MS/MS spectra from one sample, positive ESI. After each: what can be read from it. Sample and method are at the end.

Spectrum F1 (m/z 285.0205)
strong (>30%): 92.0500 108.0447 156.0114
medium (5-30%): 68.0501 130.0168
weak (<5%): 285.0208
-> Main product ions: 156.0114 C6H6NO2S+, 108.0447 C6H6NO+. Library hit: Sulfachloropyridazine; C10H9ClN4O2S; [M+H]+; c1cc(N)ccc1S(=O)(=O)Nc1ccc(Cl)nn1. (Benzenoids > Benzene and substituted derivatives). tR 4.1 min.

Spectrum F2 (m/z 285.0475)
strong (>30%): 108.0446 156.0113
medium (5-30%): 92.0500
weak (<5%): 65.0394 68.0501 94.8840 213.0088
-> Fragments: 156.0113 C6H6NO2S+, 108.0446 C6H6NO+, 92.0500 C6H6N+. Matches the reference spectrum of Sulfaethidole. Formula C10H12N4O2S2, ion [M+H]+, structure CCc1nnc(NS(=O)(=O)c2ccc(N)cc2)s1. tR 4.6 min.

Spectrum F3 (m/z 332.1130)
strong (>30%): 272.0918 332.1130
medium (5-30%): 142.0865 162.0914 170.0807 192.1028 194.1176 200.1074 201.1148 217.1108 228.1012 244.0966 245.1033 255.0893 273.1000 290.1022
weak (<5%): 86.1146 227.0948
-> Peaks explained: 290.1022 C15H16NO5+, 272.0918 C15H14NO4+, 244.0966 C14H14NO3+, 200.1074 C13H14NO+. Best ion formula, uncertain: C17H18NO6+. Confidence 0.78. tR 4.7 min.

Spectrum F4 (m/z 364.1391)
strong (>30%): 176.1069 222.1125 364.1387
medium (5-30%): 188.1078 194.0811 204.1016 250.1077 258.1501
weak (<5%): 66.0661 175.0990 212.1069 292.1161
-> Fragment formulas: 250.1077 C13H16NO4+, 222.1125 C12H16NO3+, 204.1016 C12H14NO2+, 176.1069 C11H14NO+. Composition C18H22NO7+; not identified further. Confidence 0.95. tR 5.1 min.

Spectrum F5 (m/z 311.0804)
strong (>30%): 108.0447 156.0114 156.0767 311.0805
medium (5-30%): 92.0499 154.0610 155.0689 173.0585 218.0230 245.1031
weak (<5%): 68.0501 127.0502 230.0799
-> Fragment formulas: 156.0767 C6H10N3O2+, 156.0114 C6H6NO2S+, 108.0447 C6H6NO+, 92.0499 C6H6N+. Putatively Sulfadimethoxine (C12H14N4O4S, [M+H]+): COc1cc(NS(=O)(=O)c2ccc(N)cc2)nc(OC)n1 Could also be Sulfadoxine (COc1ncnc(NS(=O)(=O)c2ccc(N)cc2)c1OC). tR 5.5 min.

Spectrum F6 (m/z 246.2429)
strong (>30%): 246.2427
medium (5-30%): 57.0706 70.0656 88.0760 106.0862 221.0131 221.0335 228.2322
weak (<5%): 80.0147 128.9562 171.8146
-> Fragment formulas: 228.2322 C14H30NO+, 57.0706 C4H9+. Composition C14H32NO2+; not identified further. Confidence 1.00. tR 5.7 min.

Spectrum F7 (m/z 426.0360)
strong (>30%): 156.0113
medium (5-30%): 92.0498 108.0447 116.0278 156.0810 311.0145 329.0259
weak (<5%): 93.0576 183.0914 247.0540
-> Assigned ions: 156.0113 C6H6NO2S+, 108.0447 C6H6NO+. Likely formula C15H15N5O4S3 ([M+H]+, ion C15H16N5O4S3+). Class: Benzene and substituted derivatives. Confidence 1.00. tR 5.7 min.
Structure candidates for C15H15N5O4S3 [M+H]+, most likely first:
Cc1nnc(NS(=O)(=O)c2ccc(NS(=O)(=O)c3ccc(N)cc3)cc2)s1 (in silico), p=22%
other, p=78%

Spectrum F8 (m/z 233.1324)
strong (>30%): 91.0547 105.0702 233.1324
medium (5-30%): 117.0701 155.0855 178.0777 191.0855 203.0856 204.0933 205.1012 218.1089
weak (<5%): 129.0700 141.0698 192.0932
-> Fragments: 205.1012 C16H13+, 191.0855 C15H11+, 155.0855 C12H11+, 117.0701 C9H9+, 105.0702 C8H9+, 91.0547 C7H7+. Composition C18H17+; not identified further. Confidence 1.00. tR 5.8 min.

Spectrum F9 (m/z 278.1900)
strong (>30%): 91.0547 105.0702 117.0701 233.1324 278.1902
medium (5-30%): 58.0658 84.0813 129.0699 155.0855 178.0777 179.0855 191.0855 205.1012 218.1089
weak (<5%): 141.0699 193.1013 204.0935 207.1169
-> The precursor loses C2H7N (dimethylamine or ethylamine) to 233.1324. Diagnostic: 91.0547 benzyl/tropylium. Amitriptyline, C20H23N, [M+H]+, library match (level 2). SMILES CN(C)CCC=C1c2ccccc2CCc2ccccc21. tR 5.8 min.

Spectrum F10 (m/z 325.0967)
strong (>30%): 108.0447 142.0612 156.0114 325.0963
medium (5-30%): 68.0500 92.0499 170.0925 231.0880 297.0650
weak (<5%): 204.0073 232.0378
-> Peaks explained: 156.0114 C6H6NO2S+, 142.0612 C5H8N3O2+. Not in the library, but it fragments like sulfacytine (CCn1ccc(NS(=O)(=O)c2ccc(N)cc2)nc1=O) offset by +30.0106 = +CH2O. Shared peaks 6, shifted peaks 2. Ion C13H17N4O4S+, neutral C13H16N4O4S. The formula is firmer than the structure. tR 6.4 min.

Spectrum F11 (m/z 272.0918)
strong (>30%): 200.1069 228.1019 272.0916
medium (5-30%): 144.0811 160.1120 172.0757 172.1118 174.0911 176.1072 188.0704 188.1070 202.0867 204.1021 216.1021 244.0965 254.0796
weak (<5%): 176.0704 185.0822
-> Assigned ions: 244.0965 C14H14NO3+, 228.1019 C14H14NO2+, 216.1021 C13H14NO2+, 200.1069 C13H14NO+, 188.1070 C12H14NO+, 172.1118 C12H14N+. Composition C15H14NO4+; not identified further. Confidence 0.99. tR 6.6 min.

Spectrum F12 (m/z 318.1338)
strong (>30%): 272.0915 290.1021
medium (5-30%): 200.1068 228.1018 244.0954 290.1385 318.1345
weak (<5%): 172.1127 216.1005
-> Peaks explained: 290.1021 C15H16NO5+, 272.0915 C15H14NO4+. Likely formula C17H19NO5 ([M+H]+, ion C17H20NO5+). Confidence 0.85. tR 6.6 min.

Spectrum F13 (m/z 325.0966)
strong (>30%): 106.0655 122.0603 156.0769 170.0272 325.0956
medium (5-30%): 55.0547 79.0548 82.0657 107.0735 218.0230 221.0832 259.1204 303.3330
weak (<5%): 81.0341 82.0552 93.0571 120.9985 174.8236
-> Main product ions: 170.0272 C7H8NO2S+, 156.0769 C6H10N3O2+, 122.0603 C7H8NO+, 106.0655 C7H8N+. Likely formula C13H16N4O4S ([M+H]+, ion C13H17N4O4S+). Class: Benzene and substituted derivatives. Confidence 1.00. tR 6.8 min.
Structure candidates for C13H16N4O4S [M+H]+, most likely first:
CNc1ccc(S(=O)(=O)Nc2cc(OC)nc(OC)n2)cc1 (in silico), p=15%
other, p=85%

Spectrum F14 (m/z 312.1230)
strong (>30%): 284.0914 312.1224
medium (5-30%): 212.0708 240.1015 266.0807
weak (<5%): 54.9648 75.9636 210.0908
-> Fragments: 284.0914 C16H14NO4+, 266.0807 C16H12NO3+, 240.1015 C15H14NO2+, 212.0708 C13H10NO2+. Composition C18H18NO4+; not identified further. Confidence 1.00. tR 6.9 min.

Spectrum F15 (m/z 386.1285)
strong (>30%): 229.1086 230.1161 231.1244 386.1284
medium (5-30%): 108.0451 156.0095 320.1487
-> Assigned ions: 231.1244 C12H15N4O+, 229.1086 C12H13N4O+, 108.0451 C6H6NO+. Likely formula C18H19N5O3S ([M+H]+, ion C18H20N5O3S+). Class: Benzene and substituted derivatives. Confidence 0.99. tR 7.3 min.
Structure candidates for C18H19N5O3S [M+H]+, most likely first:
Nc1ccc(S(=O)(=O)Nc2nc3ccccc3nc2N2CCOCC2)cc1, p=11%
other, p=89%

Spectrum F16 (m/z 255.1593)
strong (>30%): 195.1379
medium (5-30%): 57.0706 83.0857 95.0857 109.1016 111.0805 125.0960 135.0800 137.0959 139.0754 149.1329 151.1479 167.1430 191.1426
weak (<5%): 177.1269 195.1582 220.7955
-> Fragment formulas: 195.1379 C12H19O2+, 151.1479 C11H19+, 109.1016 C8H13+, 57.0706 C4H9+. Likely formula C14H22O4 ([M+H]+, ion C14H23O4+). Confidence 0.91. tR 7.7 min.

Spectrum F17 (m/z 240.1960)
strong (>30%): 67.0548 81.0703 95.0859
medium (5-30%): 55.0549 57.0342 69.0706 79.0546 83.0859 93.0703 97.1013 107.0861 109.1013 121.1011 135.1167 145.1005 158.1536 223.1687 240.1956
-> Peaks explained: 95.0859 C7H11+, 81.0703 C6H9+, 67.0548 C5H7+. Composition C14H26NO2+; not identified further. Confidence 0.99. tR 7.9 min.

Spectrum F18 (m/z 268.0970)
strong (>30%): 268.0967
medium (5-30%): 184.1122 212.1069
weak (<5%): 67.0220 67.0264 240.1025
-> Assigned ions: 240.1025 C15H14NO2+, 212.1069 C14H14NO+, 184.1122 C13H14N+. Composition C16H14NO3+; not identified further. Class: Coumarins and derivatives. Confidence 1.00. tR 8.2 min.
Structure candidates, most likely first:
Coumarin 343, O=C(O)c1cc2cc3c4c(c2oc1=O)CCCN4CCC3 as [M+H-H2O]+, p=30%
Cc1cc(=O)oc2c1c(=O)n1c3c(cccc23)CCC1 as [M+H]+, p=4%
other, p=66%

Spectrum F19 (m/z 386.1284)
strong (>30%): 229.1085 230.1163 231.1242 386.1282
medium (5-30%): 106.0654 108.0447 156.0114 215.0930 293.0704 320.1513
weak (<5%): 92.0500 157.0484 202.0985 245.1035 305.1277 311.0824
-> Peaks explained: 231.1242 C12H15N4O+, 229.1085 C12H13N4O+, 215.0930 C11H11N4O+, 156.0114 C6H6NO2S+, 108.0447 C6H6NO+, 106.0654 C7H8N+. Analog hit: Sulfapyrazole | Cc1cc(NS(=O)(=O)c2ccc(N)cc2)n(-c2ccccc2)n1 | [M+H]+ | delta +57.0215 | +C2H3NO. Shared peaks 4, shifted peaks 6. So [M+H]+ of C18H19N5O3S. The scaffold is a hypothesis. tR 8.6 min.

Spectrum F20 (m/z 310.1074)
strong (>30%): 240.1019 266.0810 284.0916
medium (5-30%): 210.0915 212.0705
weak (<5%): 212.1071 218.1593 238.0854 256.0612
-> Precursor ion composition C18H16NO4+; no structure assigned. tR 9.0 min.

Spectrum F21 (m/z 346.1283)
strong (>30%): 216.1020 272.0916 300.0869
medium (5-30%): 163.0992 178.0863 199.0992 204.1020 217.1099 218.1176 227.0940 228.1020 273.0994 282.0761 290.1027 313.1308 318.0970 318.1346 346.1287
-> Fragment formulas: 300.0869 C16H14NO5+, 272.0916 C15H14NO4+, 216.1020 C13H14NO2+. Composition C18H20NO6+; not identified further. Confidence 0.99. tR 9.0 min.

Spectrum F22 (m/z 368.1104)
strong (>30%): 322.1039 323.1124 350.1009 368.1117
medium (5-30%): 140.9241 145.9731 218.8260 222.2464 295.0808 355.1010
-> Composition C18H19NNaO6+; not identified further. This ion alone may not settle the call. Confidence 0.97. tR 9.1 min.

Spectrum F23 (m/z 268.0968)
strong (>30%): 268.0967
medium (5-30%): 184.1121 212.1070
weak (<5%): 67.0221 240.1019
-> Peaks explained: 212.1070 C14H14NO+, 184.1121 C13H14N+. Composition C16H14NO3+; not identified further. Confidence 1.00. tR 9.1 min.
Structure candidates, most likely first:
Coumarin 343, O=C(O)c1cc2cc3c4c(c2oc1=O)CCCN4CCC3 as [M+H-H2O]+, p=30%
Cc1cc(=O)oc2c1c(=O)n1c3c(cccc23)CCC1 as [M+H]+, p=4%
other, p=66%

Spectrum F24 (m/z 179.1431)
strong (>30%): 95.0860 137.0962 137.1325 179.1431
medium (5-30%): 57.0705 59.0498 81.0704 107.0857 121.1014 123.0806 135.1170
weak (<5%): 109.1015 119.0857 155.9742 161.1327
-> Fragments: 137.1325 C10H17+, 137.0962 C9H13O+, 135.1170 C10H15+, 123.0806 C8H11O+, 121.1014 C9H13+, 95.0860 C7H11+. Likely formula C12H18O ([M+H]+, ion C12H19O+). Confidence 0.74. tR 9.2 min.

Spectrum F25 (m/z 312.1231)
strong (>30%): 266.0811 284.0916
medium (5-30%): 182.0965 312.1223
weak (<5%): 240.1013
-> Assigned ions: 284.0916 C16H14NO4+, 266.0811 C16H12NO3+, 182.0965 C13H12N+. Composition C18H18NO4+; not identified further. Confidence 1.00. tR 9.2 min.

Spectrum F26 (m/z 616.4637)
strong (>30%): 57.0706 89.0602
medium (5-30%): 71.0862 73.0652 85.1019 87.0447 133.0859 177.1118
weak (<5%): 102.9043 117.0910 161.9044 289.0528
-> Likely formula C30H62O11 ([M+NH4]+, ion C30H66NO11+). Class: Organooxygen compounds. Confidence 0.97. tR 9.9 min.
Structure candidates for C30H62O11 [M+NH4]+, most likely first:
CCCCCCCCCCOCCOCCOCCOCCOCCOCCOCCOCCOCCOCCO, p=46%
other, p=54%

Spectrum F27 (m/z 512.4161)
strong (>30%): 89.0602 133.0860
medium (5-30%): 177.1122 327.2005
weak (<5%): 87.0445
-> Main product ions: 177.1122 C8H17O4+, 133.0860 C6H13O3+, 89.0602 C4H9O2+. Likely formula C26H54O8 ([M+NH4]+, ion C26H58NO8+). Confidence 0.93. tR 10.4 min.
Structure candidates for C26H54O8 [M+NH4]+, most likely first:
Dodecylheptaglycol, CCCCCCCCCCCCOCCOCCOCCOCCOCCOCCOCCO, p=32%
CCCCCCCCCCC(C)OCCOCCOCCOCCOCCOCCOCCO (in silico), p=4%
other, p=64%

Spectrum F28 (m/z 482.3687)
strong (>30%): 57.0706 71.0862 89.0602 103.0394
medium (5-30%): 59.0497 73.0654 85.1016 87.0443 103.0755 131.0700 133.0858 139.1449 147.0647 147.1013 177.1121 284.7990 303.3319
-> Main product ions: 103.0755 C5H11O2+, 103.0394 C4H7O3+, 89.0602 C4H9O2+, 85.1016 C6H13+, 71.0862 C5H11+, 57.0706 C4H9+. Likely formula C24H48O8 ([M+NH4]+, ion C24H52NO8+). Confidence 0.98. tR 10.5 min.
Structure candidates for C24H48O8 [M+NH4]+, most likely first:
3,6,9,12,15,18-Hexaoxatriacontanoic acid, CCCCCCCCCCCCOCCOCCOCCOCCOCCOCC(=O)O, p=24%
CCCCCCCCOCCOCCOCCOCCOCCOCC(=O)OC(C)(C)C, p=7%
other, p=69%

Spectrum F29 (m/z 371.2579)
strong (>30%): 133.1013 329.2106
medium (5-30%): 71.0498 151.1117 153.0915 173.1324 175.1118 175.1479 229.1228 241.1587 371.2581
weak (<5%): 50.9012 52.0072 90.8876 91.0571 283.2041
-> Assigned ions: 329.2106 C21H29O3+, 241.1587 C17H21O+, 175.1479 C13H19+, 173.1324 C13H17+, 153.0915 C9H13O2+, 133.1013 C10H13+. Composition C24H35O3+; not identified further. Confidence 0.95. tR 10.5 min.

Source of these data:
Acquired on: Q Exactive HF
Preparation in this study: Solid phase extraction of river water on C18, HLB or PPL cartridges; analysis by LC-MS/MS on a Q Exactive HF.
Sample metadata: run type: pooled QC
Study: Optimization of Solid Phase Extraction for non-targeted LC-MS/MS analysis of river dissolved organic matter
